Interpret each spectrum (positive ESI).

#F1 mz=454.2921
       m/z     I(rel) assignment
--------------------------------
   314.277        171
   313.273        999 C19H37O3+
   283.284         44
   282.277        170 C18H36NO+
   216.069         37
   173.019         30
   155.012         32
    85.101         30
What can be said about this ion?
[M+H]+ of LPE 16:0, C21H44NO7P (rule-based lipid annotation). RT = 7.0 min

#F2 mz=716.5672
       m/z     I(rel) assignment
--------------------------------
   699.561         28
   698.556         66 C40H76NO8+ (loss of H2O)
   537.509         66
   536.503        172 C34H66NO3+
   521.510         24
   520.506         62 C34H66NO2+
   519.496        107
   518.493        286 C34H64NO2+
   507.495         25
   506.492        110 C33H64NO2+
   283.283         26
   282.278        147 C18H36NO+
   272.258         42 C16H34NO2+
   266.276         33
   265.270        220
   264.268        999 C18H34N+
   253.271         45
   252.268        209 C17H34N+
Annotation?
Ion C40H78NO9+, likely [M+H]+ of C40H77NO9; structure open. Class: Sphingolipids. Confidence 1.00. RT = 10.3 min

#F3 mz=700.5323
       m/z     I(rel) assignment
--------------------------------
   683.518         57
   682.526         90 C39H72NO8+ (loss of H2O)
   522.474         84
   521.477        135
   520.477        205
   504.481        152
   503.468        184
   502.462        308 C33H60NO2+
   360.319         68
   280.264        110
   266.247        130 C17H32NO+
   263.253        179
   262.252        999 C18H32N+
   250.255        116
   249.237        205
   248.236        652 C17H30N+
   236.237         78 C16H30N+
   233.224         74  C17H29+
Which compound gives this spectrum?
Lipid HexCer 33:2;O3 (C39H73NO9, [M+H]+); chains and positions are not fixed. Confidence 0.95. RT = 9.7 min

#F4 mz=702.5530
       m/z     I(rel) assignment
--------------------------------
   684.542        120 C39H74NO8+ (loss of H2O)
   523.486         90 C37H63O+
   522.491        341
   506.492        114 C33H64NO2+
   505.477        195  C37H61+
   504.476        363 C33H62NO2+
   493.483         83
   492.476        158 C32H62NO2+
   282.276         54 C18H36NO+
   272.260         96
   268.263        216 C17H34NO+
   265.268         81
   264.268        356 C18H34N+
   263.259        117
   252.263        117
   251.253        199
   250.252        999 C17H32N+
   238.251        248 C16H32N+
Annotation?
Ion C39H76NO9+, likely [M+H]+ of C39H75NO9; structure open. Confidence 0.96. RT = 10.0 min

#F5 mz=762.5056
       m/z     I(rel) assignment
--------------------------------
   762.506        745 precursor
   760.469         61
   759.477        340
   720.466        207
   719.462        377 C39H69NaO8P+ (loss of C2H5N)
   623.489         85
   622.489        294
   621.485        860
   600.510        229
   599.504        490 C39H67O4+
   439.219        111
   226.951        264
   216.926         64
   184.069         72
   164.007        999 C2H8NNaO4P+
   158.964         76
   145.998         93
   120.964        310
Which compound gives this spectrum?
Ion formula C41H74NNaO8P+; adduct and structure open. Class: Glycerophospholipids. Confidence 0.95. RT = 13.2 min

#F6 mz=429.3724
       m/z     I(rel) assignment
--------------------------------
   429.372        148 precursor
   247.168         37
   233.153         77 C15H21O2+
   219.136         88 C14H19O2+
   215.143         40 C15H19O+
   206.122         37
   205.121        202 C13H17O2+
   201.127         51 C14H17O+
   191.106        196 C12H15O2+
   187.109         45 C13H15O+
   177.090        211 C11H13O2+
   175.110         64 C12H15O+
   166.094        100
   165.090        999 C10H13O2+
   163.111        179 C11H15O+
   149.095        118 C10H13O+
   137.095         38
   135.079         41  C9H11O+
Identity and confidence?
Ion formula C29H49O2+; adduct and structure open. Class: Prenol lipids. Confidence 0.99. RT = 10.7 min.
Chance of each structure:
- Cc1c(C)c2c(c(C)c1O)C=CC(C)(CCCC(C)CCCC(C)CCCC(C)C)O2 as [M+H]+: 12%
- Tocopherylquinone, CC1=C(C)C(=O)C(CCC(C)(O)CCCC(C)CCCC(C)CCCC(C)C)=C(C)C1=O as [M+H-H2O]+: 9%
- Cc1c(C)c2c(c(C)c1O)CCC(C)(CCCC(C)CCCC(C)CCCC(C)(C)O)O2 as [M+H-H2O]+: 4%
- 13-hydroxy-alpha-tocopherol, Cc1c(C)c2c(c(C)c1O)CCC(C)(CCCC(C)CCCC(C)CCCC(C)CO)O2 as [M+H-H2O]+: 3%
- other: 72%

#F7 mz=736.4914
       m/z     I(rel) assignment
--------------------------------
   600.434         37
   599.426        144
   597.479        117
   596.474        468
   595.473        999 C39H63O4+
   571.513         26
   553.503         47
   552.500         38
   335.258         62 C21H35O3+
   304.260         79 C20H34NO+
   298.272         29
   272.254         25
   261.221         62 C18H29O+
   135.115         57  C10H15+
   133.100         25
   121.099         61
   107.084         25
    93.069         27
Best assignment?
phosphatidylethanolamine; PE 36:6; C41H70NO8P; [M+H]+. RT = 9.7 min

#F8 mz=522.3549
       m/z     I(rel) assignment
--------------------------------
   522.356        181 precursor
   504.343         36
   339.288         26
   258.111         27
   186.078         20
   185.075         55
   184.072        999 C5H15NO4P+
   166.060         38
   124.998         70 C2H6O4P+
   104.105        175 C5H14NO+
    86.096         25
Which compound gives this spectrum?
Fragments are those of a lysophosphatidylcholine. Mass fits LPC 18:1, C26H52NO7P, as [M+H]+. RT = 7.2 min

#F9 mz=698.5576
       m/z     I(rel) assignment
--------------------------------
   681.549         28
   680.544         54 C40H74NO7+ (loss of H2O)
   519.497         61
   518.493        148 C34H64NO2+
   501.488         23
   500.483         60 C34H62NO+
   488.480         29
   281.267         26
   280.261        156 C18H34NO+
   263.255        186
   262.252        999 C18H32N+
   256.266         29
   250.252         64 C17H32N+
What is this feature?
Ion C40H76NO8+, likely [M+H]+ of C40H75NO8; structure open. Class: Sphingolipids. Confidence 0.99. RT = 10.2 min

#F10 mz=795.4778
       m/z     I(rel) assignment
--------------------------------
   795.477        999 precursor
   768.484        132
   767.483        265 C40H63N8O7+ (loss of CO)
   683.394        189
   682.394        478
   655.397         90
   654.401        141
   585.340         65
   570.312         67
   569.308        284
   557.340         65
   542.315         97
   541.313        205
   456.224         79
   444.263         70
   399.199         62
   359.169         74
   342.181         99
What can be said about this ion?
Ion C41H63N8O8+, likely [M+H]+ of C41H62N8O8; structure open. Confidence 0.99. RT = 6.1 min.
Chance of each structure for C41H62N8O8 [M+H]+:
- CC(C)CC1N=C(O)C(CC(C)C)N=C(O)C(CC(C)C)N=C(O)CN=C(O)CN=C(O)C(Cc2ccccc2)N=C(O)C2CCCN2C(=O)C2CCCN2C1=O: 20%
- CCC(C)C1N=C(O)C(CC(C)C)N=C(O)C(CC(C)C)N=C(O)CN=C(O)CN=C(O)C(Cc2ccccc2)N=C(O)C2CCCN2C(=O)C2CCCN2C1=O (in silico): 5%
- CCC(C)C1N=C(O)C(CC(C)C)N=C(O)CN=C(O)CN=C(O)C(Cc2ccccc2)N=C(O)C2CCCN2C(=O)C2CCCN2C(=O)C(CC(C)C)N=C1O (in silico): 5%
- CCC(C)C1N=C(O)CN=C(O)CN=C(O)C(Cc2ccccc2)N=C(O)C2CCCN2C(=O)C2CCCN2C(=O)C(CC(C)C)N=C(O)C(CC(C)C)N=C1O (in silico): 3%
- other: 67%

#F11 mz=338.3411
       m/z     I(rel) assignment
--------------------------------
   338.341        958 precursor
   321.314        413 C22H41O+ (loss of NH3)
   303.303        472 C22H39+ (loss of H2O + NH3)
   149.131        760  C11H17+
   139.111        414  C9H15O+
   135.115        999  C10H15+
   128.106        528 C7H14NO+
   121.100        650   C9H13+
   114.090        650 C6H12NO+
   111.116        395   C8H15+
   111.080        538  C7H11O+
   109.100        482   C8H13+
   107.085        532   C8H11+
   100.075        642 C5H10NO+
    97.100        979   C7H13+
    97.064        431   C6H9O+
    95.085        599   C7H11+
    83.085        793   C6H11+
What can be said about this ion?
Ion formula C22H44NO+; adduct and structure open. Class: Fatty Acyls. Confidence 1.00. RT = 9.7 min

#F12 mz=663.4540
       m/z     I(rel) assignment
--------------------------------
   663.457        152
   609.399         50 C38H58O4P+ (loss of C4H6)
   608.392        149
   607.390        359 C38H56O4P+ (loss of C4H8)
   553.340         38 C34H50O4P+
   552.329        235
   551.328        725 C34H48O4P+
   496.267        311
   495.266        999 C30H40O4P+
   440.207         97
   439.203        262 C26H32O4P+
   383.144         94
   158.961         67
   136.062         44
Annotation?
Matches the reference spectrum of Tris(2,4-di-tert-butylphenyl)phosphate. Formula C42H63O4P, ion [M+H]+, structure CC(C)(C)c1ccc(OP(=O)(Oc2ccc(C(C)(C)C)cc2C(C)(C)C)Oc2ccc(C(C)(C)C)cc2C(C)(C)C)c(C(C)(C)C)c1. Compound class: Organic phosphoric acids and derivatives. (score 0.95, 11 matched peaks). RT = 11.8 min

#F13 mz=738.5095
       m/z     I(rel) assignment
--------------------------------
   599.496         94
   598.490        435
   597.488        999 C39H65O4+
   337.272         34
   335.257         29
   306.278         28
   304.262         37
   263.234         49 C18H31O+
   261.221         27
   135.114         22
   123.115         21
   121.099         21
   109.101         20
What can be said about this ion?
Fragments are those of a phosphatidylethanolamine. Mass fits PE 36:5, C41H72NO8P, as [M+H]+. RT = 10.2 min

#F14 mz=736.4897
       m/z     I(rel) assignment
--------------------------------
   736.490        347 precursor
   695.449         49
   694.451         81
   693.447        243 C37H67NaO8P+ (loss of C2H5N)
   600.508        189
   599.503        999
   597.468         40
   596.472        136
   595.470        410
   574.491         74
   573.489        242 C37H65O4+
   362.925         58
   226.951        290
   164.007        530 C2H8NNaO4P+
   158.965         85
   123.119         48
   120.964        187
    81.070         51    C6H9+
Identity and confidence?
Ion C39H72NNaO8P+, likely [M+Na]+ of C39H72NO8P; structure open. Confidence 0.95. RT = 13.2 min

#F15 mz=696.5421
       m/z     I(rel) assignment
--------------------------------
   696.539         53 precursor
   535.494         30
   534.487         52 C34H64NO3+
   518.491         83 C34H64NO2+
   517.478         63
   516.477        210 C34H62NO2+
   504.476         44 C33H62NO2+
   281.266         27
   280.263        107 C18H34NO+
   272.257         48 C16H34NO2+
   264.262         29
   263.254        216
   262.252        999 C18H32N+
   251.255         22
   250.252         92 C17H32N+
   245.226         32
   233.226         29
What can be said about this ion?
Ion C40H74NO8+, likely [M+H]+ of C40H73NO8; structure open. Confidence 0.99. RT = 9.9 min

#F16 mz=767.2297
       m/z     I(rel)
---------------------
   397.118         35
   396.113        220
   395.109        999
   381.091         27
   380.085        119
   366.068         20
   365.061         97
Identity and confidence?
Ion formula C40H40NaO14+; adduct and structure open. Class: Flavonoids. Confidence 1.00. RT = 6.1 min

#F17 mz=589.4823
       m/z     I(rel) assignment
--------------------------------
   589.483        999 precursor
   587.549        109
   572.476        210
   571.474        478
   515.448        163
   336.261        212
   335.258        738 C21H35O3+
   312.260        233
   311.257        897 C19H35O3+
   261.222        539
   159.115        127  C12H15+
   149.131        212  C11H17+
   135.116        235  C10H15+
   123.116        178   C9H15+
   121.102        167   C9H13+
   109.101        155   C8H13+
   107.085        119   C8H11+
    95.086        115   C7H11+
Identity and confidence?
Ion C37H65O5+, likely [M+H]+ of C37H64O5; structure open. Class: Glycerolipids. Confidence 0.98. RT = 10.4 min

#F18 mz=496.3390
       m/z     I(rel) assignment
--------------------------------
   496.339        112 precursor
   479.328         20
   478.332         28
   313.271         63 C19H37O3+
   258.110         24
   185.077         85
   184.072        999 C5H15NO4P+
   124.998         91 C2H6O4P+
   104.106        238 C5H14NO+
    86.096         54  C5H12N+
What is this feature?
Level 3: LPC 16:0 | C24H50NO7P | [M+H]+. The spectrum gives chain length, not branching or attachment site. RT = 7.0 min

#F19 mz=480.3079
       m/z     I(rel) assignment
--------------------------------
   461.197         51
   341.298         81
   340.291        272
   339.289        999 C21H39O3+
   308.297        166
   265.249         56 C18H33O+
   216.061         56 C5H15NO6P+
   137.133         50  C10H17+
   135.116         54  C10H15+
    83.087         48
What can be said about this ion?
[M+H]+ of LPE 18:1, C23H46NO7P (rule-based lipid annotation). RT = 7.1 min

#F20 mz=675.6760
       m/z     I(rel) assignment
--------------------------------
   342.773         49
   339.346        306
   338.341        999 C22H44NO+
   322.318         90
   321.314        304 C22H41O+
   304.308         64
   303.306        217
   226.216         51 C14H28NO+
   184.884         69
   184.169         55 C11H22NO+
   149.128         94 C6H17N2O2+
   123.116         49   C9H15+
   121.097         69 C4H13N2O2+
   114.087         47
   111.118         48   C8H15+
   100.077         53
    97.099         52   C7H13+
    95.085         63   C7H11+
Identity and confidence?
Ion formula C44H87N2O2+; adduct and structure open. Class: Fatty Acyls. Confidence 0.99. RT = 9.8 min

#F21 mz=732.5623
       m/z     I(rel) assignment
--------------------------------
   571.512        163
   570.508        384 C34H68NO5+
   554.507         69
   553.503        369
   552.499        999 C34H66NO4+
   535.493         62
   534.489        187 C34H64NO3+
   516.477         49
   316.281         62 C18H38NO3+
   314.267         41 C18H36NO3+
   299.277         41
   298.274        270 C18H36NO2+
   281.265         92
   280.262        428 C18H34NO+
   272.258        104 C16H34NO2+
   263.240         86
   262.252        326 C18H32N+
   245.225         62  C18H29+
What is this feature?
Ion C40H78NO10+, likely [M+H]+ of C40H77NO10; structure open. Class: Sphingolipids. Confidence 0.99. RT = 9.6 min

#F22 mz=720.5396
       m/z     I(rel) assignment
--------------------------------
   720.540        999 precursor
   554.520         29 C36H69NNaO+
   537.506        163
   536.507         31
   519.499         64
   507.499         29
   283.283         48
   282.276         83 C18H36NO+
   272.262         29
   265.272         88
   264.265        129
   252.268         41 C17H34N+
    95.087         34
Identity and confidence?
Lipid HexCer 34:2;O2 (C40H75NO8, [M+Na]+); chains and positions are not fixed. This ion alone may not settle the call. Confidence 0.93. RT = 10.2 min

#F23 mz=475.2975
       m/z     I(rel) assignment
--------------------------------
   419.234         73 C24H36O4P+ (loss of C4H8)
   365.175         25
   364.174        172
   363.171        669 C20H28O4P+
   308.111        143
   307.109        950 C16H20O4P+
   252.049        114
   251.046        999
   147.113         27
Which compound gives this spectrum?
Ion C28H44O4P+, likely [M+H]+ of C28H43O4P; structure open. Class: Organic phosphoric acids and derivatives. Confidence 0.90. RT = 8.3 min.
Chance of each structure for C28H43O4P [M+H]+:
- bis(2,4-ditert-butylphenyl) hydrogen phosphate, CC(C)(C)c1ccc(OP(=O)(O)Oc2ccc(C(C)(C)C)cc2C(C)(C)C)c(C(C)(C)C)c1: 30%
- bis(2,6-ditert-butylphenyl) hydrogen phosphate, CC(C)(C)c1cccc(C(C)(C)C)c1OP(=O)(O)Oc1c(C(C)(C)C)cccc1C(C)(C)C: 7%
- CC(C)(C)CC(C)(C)c1ccc(OP(=O)(O)Oc2ccc(C(C)(C)CC(C)(C)C)cc2)cc1: 4%
- bis(3,5-ditert-butylphenyl) hydrogen phosphate, CC(C)(C)c1cc(OP(=O)(O)Oc2cc(C(C)(C)C)cc(C(C)(C)C)c2)cc(C(C)(C)C)c1: 3%
- other: 56%

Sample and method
Source given for the study: food metagenome
Instrument: maXis
Run details: material: Orange_raw
Project: Qemistree Food data set with inputs
